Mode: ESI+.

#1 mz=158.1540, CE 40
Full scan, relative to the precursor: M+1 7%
Low: 116.107
Mid: 57.070 [C4H9+]
High: 158.154 [C9H20NO+ precursor] / 102.091 [C5H12NO+ loss of C4H8]
Result: C9H20NO+; most likely C9H19NO as [M+H]+. No structure assigned. Confidence 0.98. It comes off at 429 s.

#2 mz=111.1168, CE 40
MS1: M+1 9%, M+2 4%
Low: 69.034 / 107.001 / 94.065 / 90.021 / 102.022
Mid: 79.054 / 106.004 / 83.060 / 93.045 / 83.049 / 81.070 [C6H9+ loss of C2H6] / 70.942 / 95.049 / 101.025 / 88.953 / 93.070
High: 69.070 [C5H9+ loss of C3H6] / 78.994 / 55.055 [C4H7+ loss of C4H8]
Result: Composition C8H15+; not identified further. Confidence 1.00. It comes off at 476 s.
Structure candidates for C8H16O [M+H-H2O]+, most likely first: Octanal, CCCCCCCC=O: 13% | 1-Octen-3-ol, C=CC(O)CCCCC: 6% | 2-Octen-4-ol, CC=CC(O)CCCC: 5% | 3-Octen-2-ol, CCCCC=CC(C)O: 4% | not listed: 72%

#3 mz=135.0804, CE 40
Mid: 104.948 / 122.959 / 105.070 [C8H9+ loss of CH2O] / 106.964 / 93.956 / 75.945 / 91.940 / 135.080 [C9H11O+ precursor] / 95.049 [C6H7O+ loss of C3H4] / 57.935 / 58.943 / 93.070 [C7H9+ loss of C2H2O] / 109.065 [C7H9O+ loss of C2H2] / 92.948 / 119.060 / 109.951 / 65.039 [C5H5+ loss of C4H6O] / 89.115
High: 107.086 [C8H11+ loss of CO] / 107.049 [C7H7O+ loss of C2H4] / 91.054 [C7H7+ loss of C2H4O] / 79.054 [C6H7+ loss of C3H4O]
Result: Composition C9H11O+; not identified further. Confidence 0.97. It comes off at 478 s.

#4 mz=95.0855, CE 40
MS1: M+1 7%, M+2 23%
Low: 70.942 / 91.054 / 88.952 / 80.062
Mid: 55.054 [C4H7+ loss of C3H4] / 93.070 / 65.039 [C5H5+ loss of C2H6]
High: 67.054 [C5H7+ loss of C2H4] / 95.086 [C7H11+ precursor]
Result: Composition C7H11+; not identified further. Confidence 1.00. It comes off at 534 s.

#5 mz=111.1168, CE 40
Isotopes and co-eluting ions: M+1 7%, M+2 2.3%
Low: 83.085 [C6H11+ loss of C2H4] / 83.060 / 67.054 / 57.070 / 93.045 / 83.049
Mid: 78.994 / 55.054 [C4H7+ loss of C4H8] / 106.004
High: 69.070 [C5H9+ loss of C3H6]
Result: Composition C8H15+; not identified further. Confidence 1.00. It comes off at 536 s.
Structure candidates for C8H16O [M+H-H2O]+, most likely first: Octanal, CCCCCCCC=O: 14% | 1-Octen-3-ol, C=CC(O)CCCCC: 6% | 2-Octen-4-ol, CC=CC(O)CCCC: 5% | 3-Octen-2-ol, CCCCC=CC(C)O: 4% | not listed: 71%

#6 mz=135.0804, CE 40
Low: 122.959 / 107.086 / 75.945 / 91.940 / 106.964 / 77.039 / 108.053 / 92.948 / 57.935 / 93.070
Mid: 135.080 [C9H11O+ precursor] / 105.045 / 79.054 [C6H7+ loss of C3H4O] / 58.943 / 104.948 / 91.054 [C7H7+ loss of C2H4O] / 93.956 / 53.039 [C4H5+ loss of C5H6O]
High: 107.049 [C7H7O+ loss of C2H4] / 95.049 [C6H7O+ loss of C3H4]
Result: Composition C9H11O+; not identified further. Class: Phenol ethers. Confidence 1.00. It comes off at 557 s.

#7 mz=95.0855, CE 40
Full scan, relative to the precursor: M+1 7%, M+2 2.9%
Low: 91.054 / 65.039 [C5H5+ loss of C2H6] / 80.062
Mid: 55.055 [C4H7+ loss of C3H4] / 93.070
High: 95.086 [C7H11+ precursor] / 67.054 [C5H7+ loss of C2H4]
Result: Composition C7H11+; not identified further. Confidence 1.00. It comes off at 588 s.

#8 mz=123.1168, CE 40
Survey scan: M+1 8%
Low: 57.935
Mid: 67.054 [C5H7+ loss of C4H8] / 79.054 [C6H7+ loss of C3H8] / 123.117 [C9H15+ precursor] / 92.932 / 95.086 [C7H11+ loss of C2H4] / 80.050 / 95.049 / 96.044
High: 81.070 [C6H9+ loss of C3H6] / 90.916
Result: Composition C9H15+; not identified further. Confidence 1.00. It comes off at 588 s.

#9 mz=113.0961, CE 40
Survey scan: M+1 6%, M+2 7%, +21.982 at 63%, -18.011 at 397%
Mid: 102.969 / 58.065 / 113.096 [C7H13O+ precursor] / 71.049 [C4H7O+ loss of C3H6] / 104.082 / 95.060 / 96.081
High: 85.065 [C5H9O+ loss of C2H4] / 95.086 [C7H11+ loss of H2O] / 79.054 [C6H7+ loss of CH6O] / 86.071 / 56.050 / 69.045 / 55.054 [C4H7+ loss of C3H6O] / 70.029 / 81.070 [C6H9+ loss of CH4O] / 67.054 [C5H7+ loss of C2H6O] / 96.008
Result: Composition C7H13O+; not identified further. Confidence 0.97. It comes off at 589 s.
Structure candidates for C7H12O [M+H]+, most likely first: 3-methylcyclohexanone, CC1CCCC(=O)C1: 32% | 4-methylcyclohexanone, CC1CCC(=O)CC1: 19% | 2-methylcyclohexanone, CC1CCCCC1=O: 15% | not listed: 34%

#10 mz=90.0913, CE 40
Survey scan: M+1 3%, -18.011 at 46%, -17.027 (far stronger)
Mid: 65.039 / 55.055 [C4H7+ loss of H2O + NH3] / 58.065 [C3H8N+ loss of CH4O] / 59.931 / 60.938
High: 72.081 [C4H10N+ loss of H2O] / 88.004 / 73.065 [C4H9O+ loss of NH3] / 57.935 / 90.091 [C4H12NO+ precursor]
Result: Composition C4H12NO+; not identified further. Confidence 1.00. It comes off at 589 s.
Structure candidates for C4H11NO [M+H]+, most likely first: 4-Amino-1-butanol, NCCCCO: 12% | not listed: 88%

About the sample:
Organism or sample type: Homo sapiens
Acquired on: Thermo Q Exactive HF-X Orbitrap
Sample: method: reversed phase C18, positive mode; material: monocytes (cultured cells); treatment: beta-glucan; chromatography: Reversed phase; ACQUITY UPLC BEH C18 (100 x 2.1mm,1.7um); sample source: Cultured cells
Study: Lactate activates trained immunity by fueling the tricarboxylic acid cycle and regulating histone lactylation
